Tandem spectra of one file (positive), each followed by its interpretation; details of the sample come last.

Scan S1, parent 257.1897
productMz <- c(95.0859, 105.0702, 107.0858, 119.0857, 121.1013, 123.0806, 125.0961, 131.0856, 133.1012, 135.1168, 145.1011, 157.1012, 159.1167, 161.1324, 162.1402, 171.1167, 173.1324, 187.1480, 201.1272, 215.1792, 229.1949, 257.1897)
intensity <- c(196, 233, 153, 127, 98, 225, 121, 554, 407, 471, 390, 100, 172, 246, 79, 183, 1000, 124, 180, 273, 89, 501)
annotation <- c("C7H11+ loss of C11H14O", "C8H9+ loss of C10H16O", "C8H11+ loss of C10H14O", "C9H11+ loss of C9H14O", "C9H13+ loss of C9H12O", "C8H11O+ loss of C10H14", "C8H13O+ loss of C10H12", "C10H11+ loss of C8H14O", NA, "C10H15+ loss of C8H10O", NA, NA, "C12H15+ loss of C6H10O", "C12H17+ loss of C6H8O", NA, "C13H15+ loss of C5H10O", "C13H17+ loss of C5H8O", "C14H19+ loss of C4H6O", "C14H17O+ loss of C4H8", "C16H23+ loss of C2H2O", "C17H25+ loss of CO", "C18H25O+ (precursor)")
Annotation?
Composition C18H25O+; not identified further. (p = 1.00). tR 10.7 min.

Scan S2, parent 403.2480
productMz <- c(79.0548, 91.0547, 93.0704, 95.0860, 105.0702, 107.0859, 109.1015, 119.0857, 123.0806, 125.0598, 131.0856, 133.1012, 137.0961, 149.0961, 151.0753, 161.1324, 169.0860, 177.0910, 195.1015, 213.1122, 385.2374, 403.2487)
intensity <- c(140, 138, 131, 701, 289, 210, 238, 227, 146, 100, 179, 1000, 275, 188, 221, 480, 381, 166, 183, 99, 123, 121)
annotation <- c("C6H7+", "C7H7+", "C7H9+", "C7H11+", "C8H9+", "C8H11+", "C8H13+", "C9H11+", "C8H11O+", "C7H9O2+", "C10H11+", NA, "C9H13O+", "C10H13O+", "C9H11O2+", "C12H17+", "C9H13O3+", "C11H13O2+", "C11H15O3+", "C11H17O4+ loss of C13H18O", "C24H33O4+ loss of H2O", "C24H35O5+ (precursor)")
Which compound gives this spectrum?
Composition C24H35O5+; not identified further. (p = 1.00). tR 10.5 min.

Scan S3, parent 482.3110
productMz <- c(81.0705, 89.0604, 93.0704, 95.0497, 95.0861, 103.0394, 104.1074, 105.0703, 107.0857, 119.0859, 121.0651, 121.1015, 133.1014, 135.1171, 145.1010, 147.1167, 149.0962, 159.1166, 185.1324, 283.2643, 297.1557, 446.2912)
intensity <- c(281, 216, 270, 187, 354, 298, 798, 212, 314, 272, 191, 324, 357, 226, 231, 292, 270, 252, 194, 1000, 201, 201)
annotation <- c("C6H9+", NA, "C7H9+", "C6H7O+", "C7H11+", "C4H7O3+", "C5H14NO+", "C8H9+", "C8H11+", "C9H11+", "C8H9O+", "C9H13+", NA, "C10H15+", NA, "C11H15+", "C10H13O+", "C12H15+", "C14H17+", "C18H35O2+ loss of C8H9NO5", NA, "C26H40NO5+ loss of 2 H2O")
Which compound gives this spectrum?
Composition C26H44NO7+; not identified further. (p = 0.99). tR 10.6 min.

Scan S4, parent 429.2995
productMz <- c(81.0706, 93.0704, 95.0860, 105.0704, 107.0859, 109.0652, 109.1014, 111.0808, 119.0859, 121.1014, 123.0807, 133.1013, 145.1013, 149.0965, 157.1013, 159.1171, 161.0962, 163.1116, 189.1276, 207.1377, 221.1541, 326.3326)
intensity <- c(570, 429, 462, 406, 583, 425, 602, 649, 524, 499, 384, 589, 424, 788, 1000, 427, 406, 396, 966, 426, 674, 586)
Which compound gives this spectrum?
No annotation. tR 10.7 min.

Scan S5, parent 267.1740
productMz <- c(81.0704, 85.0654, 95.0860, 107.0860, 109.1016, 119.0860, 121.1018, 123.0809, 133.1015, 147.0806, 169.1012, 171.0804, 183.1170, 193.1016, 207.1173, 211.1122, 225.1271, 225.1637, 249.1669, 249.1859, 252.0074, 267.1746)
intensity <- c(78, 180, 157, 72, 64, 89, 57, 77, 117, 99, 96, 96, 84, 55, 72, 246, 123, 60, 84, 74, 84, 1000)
annotation <- c("C6H9+ loss of C13H14O", "C5H9O+ loss of C14H14", "C7H11+ loss of C12H12O", "C8H11+ loss of C11H12O", "C8H13+ loss of C11H10O", "C9H11+ loss of C10H12O", "C9H13+ loss of C10H10O", "C8H11O+ loss of C11H12", NA, "C10H11O+ loss of C9H12", "C13H13+ loss of C6H10O", "C12H11O+ loss of C7H12", "C14H15+ loss of C5H8O", "C15H13+ loss of C4H10O", "C16H15+ loss of C3H8O", "C15H15O+ loss of C4H8", "C16H17O+ loss of C3H6", "C17H21+ loss of C2H2O", NA, NA, NA, "C19H23O+ (precursor)")
Identity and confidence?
Composition C19H23O+; not identified further. (p = 1.00). tR 10.7 min.

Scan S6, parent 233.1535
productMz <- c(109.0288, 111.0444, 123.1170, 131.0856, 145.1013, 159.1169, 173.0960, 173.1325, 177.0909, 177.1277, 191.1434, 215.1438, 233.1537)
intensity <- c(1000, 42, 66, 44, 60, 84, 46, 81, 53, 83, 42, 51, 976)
annotation <- c("C6H5O2+ loss of C9H16", "C6H7O2+ loss of C9H14", "C9H15+ loss of C6H6O2", "C10H11+ loss of C5H10O2", NA, "C12H15+ loss of C3H6O2", NA, "C13H17+ loss of C2H4O2", "C11H13O2+ loss of C4H8", "C12H17O+ loss of C3H4O", "C13H19O+ loss of C2H2O", "C15H19O+ loss of H2O", "C15H21O2+ (precursor)")
What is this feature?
Composition C15H21O2+; not identified further. (p = 1.00). tR 10.5 min.

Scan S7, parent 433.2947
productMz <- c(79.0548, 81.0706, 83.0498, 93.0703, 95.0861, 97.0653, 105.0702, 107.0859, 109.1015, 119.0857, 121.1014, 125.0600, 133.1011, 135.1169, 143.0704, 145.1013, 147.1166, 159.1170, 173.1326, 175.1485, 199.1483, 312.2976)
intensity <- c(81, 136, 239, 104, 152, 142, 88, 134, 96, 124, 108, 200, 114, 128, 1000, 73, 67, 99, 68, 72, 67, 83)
annotation <- c("C6H7+", "C6H9+", "C5H7O+", "C7H9+", "C7H11+", "C6H9O+", "C8H9+", "C8H11+", "C8H13+", "C9H11+", "C9H13+", "C7H9O2+", NA, "C10H15+", "C7H11O3+", NA, "C11H15+", "C12H15+", "C13H17+", "C13H19+", "C15H19+", NA)
What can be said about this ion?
Composition C26H41O5+; not identified further. (p = 1.00). tR 10.8 min.

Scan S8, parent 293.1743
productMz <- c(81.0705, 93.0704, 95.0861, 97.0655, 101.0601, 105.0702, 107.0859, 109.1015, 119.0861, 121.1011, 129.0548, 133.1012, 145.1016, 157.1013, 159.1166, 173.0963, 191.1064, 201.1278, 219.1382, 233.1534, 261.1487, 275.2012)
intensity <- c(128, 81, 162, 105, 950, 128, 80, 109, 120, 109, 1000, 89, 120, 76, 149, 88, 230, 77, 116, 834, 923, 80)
annotation <- c("C6H9+", "C7H9+", "C7H11+ loss of C10H14O4", "C6H9O+ loss of C11H16O3", "C5H9O2+ loss of C12H16O2", "C8H9+ loss of C9H16O4", "C8H11+ loss of C9H14O4", "C8H13+ loss of C9H12O4", "C9H11+ loss of C8H14O4", "C9H13+ loss of C8H12O4", "C6H9O3+ loss of C11H16O", NA, NA, NA, "C12H15+ loss of C5H10O4", NA, "C12H15O2+ loss of C5H10O2", "C14H17O+ loss of C3H8O3", "C14H19O2+ loss of C3H6O2", "C15H21O2+ loss of C2H4O2", "C16H21O3+ loss of CH4O", NA)
Identity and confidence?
Likely formula C17H24O4 ([M+H]+, ion C17H25O4+). (p = 0.96). tR 10.6 min.
Structure candidates for C17H24O4 [M+H]+, most likely first: COC(=O)CCCC(=O)c1cc(C(C)C)c(OC)cc1C (0.11); methyl 5-(4-ethoxy-2,3,6-trimethylphenyl)-5-oxopentanoate, CCOc1cc(C)c(C(=O)CCCC(=O)OC)c(C)c1C (0.06); other (0.83)

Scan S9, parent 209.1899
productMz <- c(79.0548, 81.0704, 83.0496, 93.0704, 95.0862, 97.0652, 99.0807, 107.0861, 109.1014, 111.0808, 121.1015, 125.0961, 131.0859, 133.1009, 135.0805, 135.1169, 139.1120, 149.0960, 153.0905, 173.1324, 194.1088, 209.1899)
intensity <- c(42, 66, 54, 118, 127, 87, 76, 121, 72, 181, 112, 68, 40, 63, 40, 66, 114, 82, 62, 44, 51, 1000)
annotation <- c("C6H7+ loss of C8H18O", "C6H9+ loss of C8H16O", "C5H7O+ loss of C9H18", "C7H9+ loss of C7H16O", "C7H11+ loss of C7H14O", "C6H9O+ loss of C8H16", "C6H11O+ loss of C8H14", "C8H11+ loss of C6H14O", "C8H13+ loss of C6H12O", "C7H11O+ loss of C7H14", "C9H13+ loss of C5H12O", "C8H13O+ loss of C6H12", NA, NA, NA, "C10H15+ loss of C4H10O", "C9H15O+ loss of C5H10", NA, NA, NA, NA, "C14H25O+ (precursor)")
What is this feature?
Composition C14H25O+; not identified further. (p = 1.00). tR 10.8 min.

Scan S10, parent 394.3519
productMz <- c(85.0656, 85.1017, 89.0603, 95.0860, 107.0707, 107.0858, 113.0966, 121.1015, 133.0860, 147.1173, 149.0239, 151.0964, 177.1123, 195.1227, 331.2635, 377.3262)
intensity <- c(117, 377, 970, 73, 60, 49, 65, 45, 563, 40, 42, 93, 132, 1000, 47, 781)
annotation <- c("C5H9O+", "C6H13+", NA, "C7H11+", "C4H11O3+", "C8H11+", "C7H13O+", "C9H13+", NA, "C11H15+", NA, "C6H15O4+", NA, "C8H19O5+ loss of C13H29N", NA, "C21H45O5+ loss of NH3")
What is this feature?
Likely formula C21H44O5 ([M+NH4]+, ion C21H48NO5+). Likely class: Organooxygen compounds. (p = 0.96). tR 10.9 min.
Structure candidates for C21H44O5 [M+NH4]+, most likely first: 2-[2-[2-(2-tridecoxyethoxy)ethoxy]ethoxy]ethanol, CCCCCCCCCCCCCOCCOCCOCCOCCO (0.39); 2-[2-[2-[2-(11-methyldodecoxy)ethoxy]ethoxy]ethoxy]ethanol, CC(C)CCCCCCCCCCOCCOCCOCCOCCO (0.11); CCCCCCCCCC(C)CCOCCOCCOCCOCCO (in silico) (0.03); other (0.47)

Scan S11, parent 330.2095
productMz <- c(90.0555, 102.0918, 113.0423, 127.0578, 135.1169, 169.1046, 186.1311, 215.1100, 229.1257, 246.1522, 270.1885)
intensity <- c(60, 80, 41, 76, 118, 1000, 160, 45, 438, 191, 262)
annotation <- c("C3H8NO2+", "C5H12NO+", "C6H9S+", "C7H11S+", "C10H15+ loss of C7H17NO3S", "C10H17S+ loss of C7H15NO3", "C10H20NS+ loss of C7H12O3", "C11H19O2S+ loss of C6H13NO", "C12H21O2S+ loss of C5H11NO", "C12H24NO2S+ loss of C5H8O", "C15H28NOS+ loss of C2H4O2")
What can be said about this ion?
Likely formula C17H31NO3S ([M+H]+, ion C17H32NO3S+). Likely class: Carboxylic acids and derivatives. (p = 0.92). tR 10.5 min.

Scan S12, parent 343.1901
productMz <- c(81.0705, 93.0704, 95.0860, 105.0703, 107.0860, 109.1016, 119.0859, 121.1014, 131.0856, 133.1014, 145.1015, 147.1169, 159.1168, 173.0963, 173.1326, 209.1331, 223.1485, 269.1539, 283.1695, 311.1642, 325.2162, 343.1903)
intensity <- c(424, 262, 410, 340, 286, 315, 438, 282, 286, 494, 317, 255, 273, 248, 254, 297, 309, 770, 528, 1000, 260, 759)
annotation <- c("C6H9+", "C7H9+", "C7H11+", "C8H9+", "C8H11+", "C8H13+", "C9H11+", "C9H13+", "C10H11+", NA, NA, "C11H15+ loss of C10H12O4", "C12H15+ loss of C9H12O4", NA, "C13H17+ loss of C8H10O4", "C16H17+ loss of C5H10O4", "C17H19+ loss of C4H8O4", "C18H21O2+ loss of C3H6O2", "C19H23O2+ loss of C2H4O2", "C20H23O3+ loss of CH4O", NA, "C21H27O4+ (precursor)")
Which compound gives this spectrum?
Composition C21H27O4+; not identified further. (p = 1.00). tR 10.6 min.

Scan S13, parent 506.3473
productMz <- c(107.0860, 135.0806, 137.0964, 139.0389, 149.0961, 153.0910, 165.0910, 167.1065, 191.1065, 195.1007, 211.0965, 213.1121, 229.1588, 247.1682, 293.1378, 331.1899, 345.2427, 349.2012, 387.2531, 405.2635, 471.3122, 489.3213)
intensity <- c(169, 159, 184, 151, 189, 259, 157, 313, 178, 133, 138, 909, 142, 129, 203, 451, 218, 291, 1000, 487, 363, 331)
annotation <- c("C8H11+", "C9H11O+", "C9H13O+", "C7H7O3+", "C10H13O+", "C9H13O2+", "C10H13O2+", "C10H15O2+", "C12H15O2+", NA, "C11H15O4+", "C11H17O4+", "C16H21O+", NA, NA, "C20H27O4+ loss of C9H21NO2", "C22H33O3+ loss of C7H15NO3", "C20H29O5+ loss of C9H19NO", "C24H35O4+ loss of C5H13NO2", "C24H37O5+ loss of C5H11NO", "C29H43O5+ loss of H2O + NH3", "C29H45O6+ loss of NH3")
What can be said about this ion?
Composition C29H48NO6+; not identified further. (p = 1.00). tR 10.8 min.

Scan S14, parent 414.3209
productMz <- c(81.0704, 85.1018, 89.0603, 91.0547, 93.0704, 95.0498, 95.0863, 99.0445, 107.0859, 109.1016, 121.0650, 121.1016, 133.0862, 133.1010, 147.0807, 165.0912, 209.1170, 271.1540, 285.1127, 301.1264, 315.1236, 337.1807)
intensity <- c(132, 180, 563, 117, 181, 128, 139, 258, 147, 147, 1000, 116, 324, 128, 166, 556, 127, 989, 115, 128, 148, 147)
annotation <- c("C6H9+", "C6H13+", NA, "C7H7+", "C7H9+", "C6H7O+", "C7H11+", "C5H7O2+", "C8H11+", "C8H13+", "C8H9O+", "C9H13+", NA, NA, "C10H11O+", "C10H13O2+", "C12H17O3+", "C14H23O5+ loss of C9H21N", NA, NA, NA, NA)
What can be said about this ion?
Composition C23H44NO5+; not identified further. (p = 1.00). tR 10.7 min.

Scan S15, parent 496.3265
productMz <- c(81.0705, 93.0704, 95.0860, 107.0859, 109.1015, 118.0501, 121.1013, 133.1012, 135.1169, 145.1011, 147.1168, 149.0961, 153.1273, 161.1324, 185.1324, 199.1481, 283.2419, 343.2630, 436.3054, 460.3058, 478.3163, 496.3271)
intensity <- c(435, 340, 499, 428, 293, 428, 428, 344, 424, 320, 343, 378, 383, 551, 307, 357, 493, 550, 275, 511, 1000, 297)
annotation <- c("C6H9+", "C7H9+", "C7H11+", "C8H11+", "C8H13+", "C4H8NO3+", "C9H13+", NA, "C10H15+", NA, "C11H15+", "C10H13O+", "C10H17O+", "C12H17+", "C14H17+", "C15H19+", "C21H31+", "C23H35O2+ loss of C4H11NO5", "C25H42NO5+ loss of C2H4O2", "C27H42NO5+ loss of 2 H2O", "C27H44NO6+ loss of H2O", "C27H46NO7+ (precursor)")
Which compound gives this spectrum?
Composition C27H46NO7+; not identified further. (p = 0.98). tR 10.8 min.

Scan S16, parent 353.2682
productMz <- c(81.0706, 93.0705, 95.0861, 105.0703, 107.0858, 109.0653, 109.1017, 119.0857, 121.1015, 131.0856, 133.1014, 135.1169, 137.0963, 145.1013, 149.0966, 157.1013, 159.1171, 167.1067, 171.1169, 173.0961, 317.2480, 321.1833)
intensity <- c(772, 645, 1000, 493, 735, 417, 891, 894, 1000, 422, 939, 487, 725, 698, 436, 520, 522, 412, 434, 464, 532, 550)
annotation <- c("C6H9+", "C7H9+", "C7H11+", "C8H9+", "C8H11+", "C7H9O+", "C8H13+", "C9H11+", "C9H13+", "C10H11+", NA, "C10H15+", "C9H13O+", NA, "C10H13O+", NA, "C12H15+ loss of C9H22O4", "C10H15O2+ loss of C11H22O2", "C13H15+ loss of C8H22O4", NA, "C21H33O2+ loss of 2 H2O", NA)
What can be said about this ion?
Likely formula C21H36O4 ([M+H]+, ion C21H37O4+). (p = 0.96). tR 10.7 min.

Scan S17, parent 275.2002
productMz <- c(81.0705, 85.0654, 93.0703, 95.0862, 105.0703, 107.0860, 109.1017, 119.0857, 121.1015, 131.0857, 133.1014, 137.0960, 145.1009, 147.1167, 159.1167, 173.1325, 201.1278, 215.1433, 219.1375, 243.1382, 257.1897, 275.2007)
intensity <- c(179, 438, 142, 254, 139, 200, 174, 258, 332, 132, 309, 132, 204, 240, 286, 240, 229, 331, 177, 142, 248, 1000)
annotation <- c("C6H9+ loss of C12H18O2", "C5H9O+ loss of C13H18O", "C7H9+ loss of C11H18O2", "C7H11+ loss of C11H16O2", "C8H9+ loss of C10H18O2", "C8H11+ loss of C10H16O2", "C8H13+ loss of C10H14O2", "C9H11+ loss of C9H16O2", "C9H13+ loss of C9H14O2", "C10H11+ loss of C8H16O2", NA, "C9H13O+ loss of C9H14O", NA, "C11H15+ loss of C7H12O2", "C12H15+ loss of C6H12O2", "C13H17+ loss of C5H10O2", "C14H17O+ loss of C4H10O", "C15H19O+ loss of C3H8O", "C14H19O2+ loss of C4H8", NA, "C18H25O+ loss of H2O", "C18H27O2+ (precursor)")
Best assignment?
Composition C18H27O2+; not identified further. (p = 1.00). tR 10.6 min.
Structure candidates for C18H26O2 [M+H]+, most likely first: CC(=O)CCC=C(C)C=CC1C(C)=CC(=O)CC1(C)C (0.06); CC(=O)C=CC=C(C)C=CC1=C(C)C(O)CCC1(C)C (0.04); CC(=O)C=CC=C(C)C=CC12OC1(C)CCCC2(C)C (0.04); other (0.86)

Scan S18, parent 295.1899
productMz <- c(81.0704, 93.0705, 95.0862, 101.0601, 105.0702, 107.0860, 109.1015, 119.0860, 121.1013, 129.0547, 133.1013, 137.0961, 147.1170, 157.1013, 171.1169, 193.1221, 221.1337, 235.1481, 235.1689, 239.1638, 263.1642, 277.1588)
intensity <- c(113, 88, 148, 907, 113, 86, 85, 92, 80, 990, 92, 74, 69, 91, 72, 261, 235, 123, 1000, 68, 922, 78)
annotation <- c("C6H9+", "C7H9+", "C7H11+", "C5H9O2+ loss of C12H18O2", "C8H9+ loss of C9H18O4", "C8H11+ loss of C9H16O4", "C8H13+ loss of C9H14O4", "C9H11+ loss of C8H16O4", "C9H13+ loss of C8H14O4", "C6H9O3+ loss of C11H18O", NA, "C9H13O+ loss of C8H14O3", "C11H15+ loss of C6H12O4", NA, NA, "C12H17O2+ loss of C5H10O2", NA, NA, "C15H23O2+ loss of C2H4O2", "C14H23O3+ loss of C3H4O", "C16H23O3+ loss of CH4O", NA)
Identity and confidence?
Likely formula C17H26O4 ([M+H]+, ion C17H27O4+). (p = 0.94). tR 10.7 min.

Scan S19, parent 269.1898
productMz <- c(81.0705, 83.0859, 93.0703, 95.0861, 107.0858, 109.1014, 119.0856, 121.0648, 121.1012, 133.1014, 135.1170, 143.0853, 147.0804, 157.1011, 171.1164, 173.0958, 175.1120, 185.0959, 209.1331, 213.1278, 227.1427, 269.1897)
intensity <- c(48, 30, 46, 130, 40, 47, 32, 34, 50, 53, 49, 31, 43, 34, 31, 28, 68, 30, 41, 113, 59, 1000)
annotation <- c("C6H9+ loss of C13H16O", "C6H11+ loss of C13H14O", "C7H9+ loss of C12H16O", "C7H11+ loss of C12H14O", "C8H11+ loss of C11H14O", "C8H13+ loss of C11H12O", "C9H11+ loss of C10H14O", "C8H9O+ loss of C11H16", "C9H13+ loss of C10H12O", NA, "C10H15+ loss of C9H10O", "C11H11+ loss of C8H14O", "C10H11O+ loss of C9H14", NA, "C13H15+ loss of C6H10O", NA, "C12H15O+ loss of C7H10", "C13H13O+ loss of C6H12", "C16H17+ loss of C3H8O", "C15H17O+ loss of C4H8", "C16H19O+ loss of C3H6", "C19H25O+ (precursor)")
Which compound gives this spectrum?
Composition C19H25O+; not identified further. (p = 1.00). tR 10.8 min.

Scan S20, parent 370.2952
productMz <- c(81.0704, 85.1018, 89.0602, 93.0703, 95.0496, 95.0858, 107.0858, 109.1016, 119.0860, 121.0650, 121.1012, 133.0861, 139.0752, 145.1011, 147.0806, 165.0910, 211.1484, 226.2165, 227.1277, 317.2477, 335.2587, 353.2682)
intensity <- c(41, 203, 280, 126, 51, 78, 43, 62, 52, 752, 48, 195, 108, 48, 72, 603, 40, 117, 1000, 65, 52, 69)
annotation <- c("C6H9+", "C6H13+", NA, "C7H9+", "C6H7O+", "C7H11+", "C8H11+", "C8H13+", "C9H11+", "C8H9O+", "C9H13+", NA, "C8H11O2+", NA, "C10H11O+", "C10H13O2+", NA, "C14H28NO+ loss of C7H12O3", "C12H19O4+ loss of C9H21N", "C21H33O2+ loss of 2 H2O + NH3", "C21H35O3+ loss of H2O + NH3", "C21H37O4+ loss of NH3")
Best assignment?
Likely formula C21H36O4 ([M+NH4]+, ion C21H40NO4+). Likely class: Phenol ethers. (p = 0.96). tR 10.7 min.
Structure candidates for C21H36O4 [M+NH4]+, most likely first: CCCCCCC(C)(C)c1ccc(OCCOCCOCCO)cc1 (0.29); other (0.71)

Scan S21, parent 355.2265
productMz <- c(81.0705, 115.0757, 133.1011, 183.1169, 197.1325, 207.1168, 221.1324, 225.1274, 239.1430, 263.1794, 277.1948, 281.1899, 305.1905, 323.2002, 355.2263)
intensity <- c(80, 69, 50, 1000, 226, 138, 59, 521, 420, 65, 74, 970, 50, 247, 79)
annotation <- c("C6H9+", "C6H11O2+", NA, "C14H15+ loss of C9H16O3", "C15H17+ loss of C8H14O3", "C16H15+ loss of C7H16O3", "C17H17+ loss of C6H14O3", "C16H17O+ loss of C7H14O2", "C17H19O+ loss of C6H12O2", "C20H23+ loss of C3H8O3", "C21H25+ loss of C2H6O3", "C20H25O+ loss of C3H6O2", "C22H25O+ loss of CH6O2", "C22H27O2+ loss of CH4O", "C23H31O3+ (precursor)")
What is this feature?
Composition C23H31O3+; not identified further. (p = 1.00). tR 10.7 min.

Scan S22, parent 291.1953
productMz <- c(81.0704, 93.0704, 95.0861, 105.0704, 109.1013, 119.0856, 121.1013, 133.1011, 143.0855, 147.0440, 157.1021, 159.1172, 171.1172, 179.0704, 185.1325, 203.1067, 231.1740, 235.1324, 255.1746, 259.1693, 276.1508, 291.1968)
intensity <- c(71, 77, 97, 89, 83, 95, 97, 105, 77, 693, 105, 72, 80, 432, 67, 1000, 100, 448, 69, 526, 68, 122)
annotation <- c("C6H9+", "C7H9+ loss of C11H18O3", "C7H11+ loss of C11H16O3", "C8H9+ loss of C10H18O3", "C8H13+ loss of C10H14O3", "C9H11+ loss of C9H16O3", "C9H13+ loss of C9H14O3", NA, "C11H11+ loss of C7H16O3", "C9H7O2+ loss of C9H20O", NA, "C12H15+ loss of C6H12O3", "C13H15+ loss of C5H12O3", "C10H11O3+ loss of C8H16", "C14H17+ loss of C4H10O3", "C13H15O2+ loss of C5H12O", "C16H23O+ loss of C2H4O2", NA, "C18H23O+ loss of 2 H2O", "C17H23O2+ loss of CH4O", NA, "C18H27O3+ (precursor)")
What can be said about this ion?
Composition C18H27O3+; not identified further. (p = 1.00). tR 10.7 min.

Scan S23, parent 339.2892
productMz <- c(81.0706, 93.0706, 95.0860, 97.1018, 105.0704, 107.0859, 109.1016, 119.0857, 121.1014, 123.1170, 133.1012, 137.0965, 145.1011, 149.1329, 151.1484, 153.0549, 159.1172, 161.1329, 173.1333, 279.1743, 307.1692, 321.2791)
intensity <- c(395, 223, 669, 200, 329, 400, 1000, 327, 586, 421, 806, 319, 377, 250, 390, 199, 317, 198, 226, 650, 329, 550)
annotation <- c("C6H9+", "C7H9+", "C7H11+", "C7H13+", "C8H9+", "C8H11+", "C8H13+", "C9H11+", "C9H13+", "C9H15+", NA, "C9H13O+", NA, "C11H17+ loss of C10H22O3", "C11H19+ loss of C10H20O3", NA, "C12H15+ loss of C9H24O3", "C12H17+ loss of C9H22O3", "C13H17+ loss of C8H22O3", NA, NA, "C21H37O2+ loss of H2O")
Annotation?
Composition C21H39O3+; not identified further. (p = 0.99). tR 10.8 min.

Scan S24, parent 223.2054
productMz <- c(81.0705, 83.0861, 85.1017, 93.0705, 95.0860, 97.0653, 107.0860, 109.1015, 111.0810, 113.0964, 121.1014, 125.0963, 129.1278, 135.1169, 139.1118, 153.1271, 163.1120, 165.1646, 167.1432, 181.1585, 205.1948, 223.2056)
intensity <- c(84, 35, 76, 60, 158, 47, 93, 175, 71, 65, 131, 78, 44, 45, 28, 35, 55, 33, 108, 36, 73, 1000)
annotation <- c("C6H9+ loss of C9H18O", "C6H11+ loss of C9H16O", "C6H13+ loss of C9H14O", "C7H9+ loss of C8H18O", "C7H11+ loss of C8H16O", "C6H9O+ loss of C9H18", "C8H11+ loss of C7H16O", "C8H13+ loss of C7H14O", "C7H11O+ loss of C8H16", "C7H13O+ loss of C8H14", "C9H13+ loss of C6H14O", "C8H13O+ loss of C7H14", "C8H17O+ loss of C7H10", "C10H15+ loss of C5H12O", "C9H15O+ loss of C6H12", "C10H17O+ loss of C5H10", NA, "C12H21+ loss of C3H6O", "C11H19O+ loss of C4H8", "C12H21O+ loss of C3H6", "C15H25+ loss of H2O", "C15H27O+ (precursor)")
What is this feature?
Likely formula C15H26O ([M+H]+, ion C15H27O+). (p = 0.73). tR 10.8 min.

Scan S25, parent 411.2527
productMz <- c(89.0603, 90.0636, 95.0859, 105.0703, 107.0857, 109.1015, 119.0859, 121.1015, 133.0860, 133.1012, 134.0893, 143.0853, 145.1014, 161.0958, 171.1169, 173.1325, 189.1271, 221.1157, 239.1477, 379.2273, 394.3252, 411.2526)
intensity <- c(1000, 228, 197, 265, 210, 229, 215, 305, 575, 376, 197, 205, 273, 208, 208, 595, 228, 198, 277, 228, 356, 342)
annotation <- c(NA, NA, "C7H11+", "C8H9+", "C8H11+", "C8H13+", "C9H11+", "C9H13+", NA, NA, NA, "C11H11+", NA, "C11H13O+", "C13H15+", "C13H17+", "C13H17O+", NA, NA, "C25H31O3+ loss of CH4O", NA, "C26H35O4+ (precursor)")
Which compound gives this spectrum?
Composition C26H35O4+; not identified further. (p = 0.94). tR 10.6 min.

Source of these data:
Source given for the study: environmental samples
MS platform: Q Exactive
Preparation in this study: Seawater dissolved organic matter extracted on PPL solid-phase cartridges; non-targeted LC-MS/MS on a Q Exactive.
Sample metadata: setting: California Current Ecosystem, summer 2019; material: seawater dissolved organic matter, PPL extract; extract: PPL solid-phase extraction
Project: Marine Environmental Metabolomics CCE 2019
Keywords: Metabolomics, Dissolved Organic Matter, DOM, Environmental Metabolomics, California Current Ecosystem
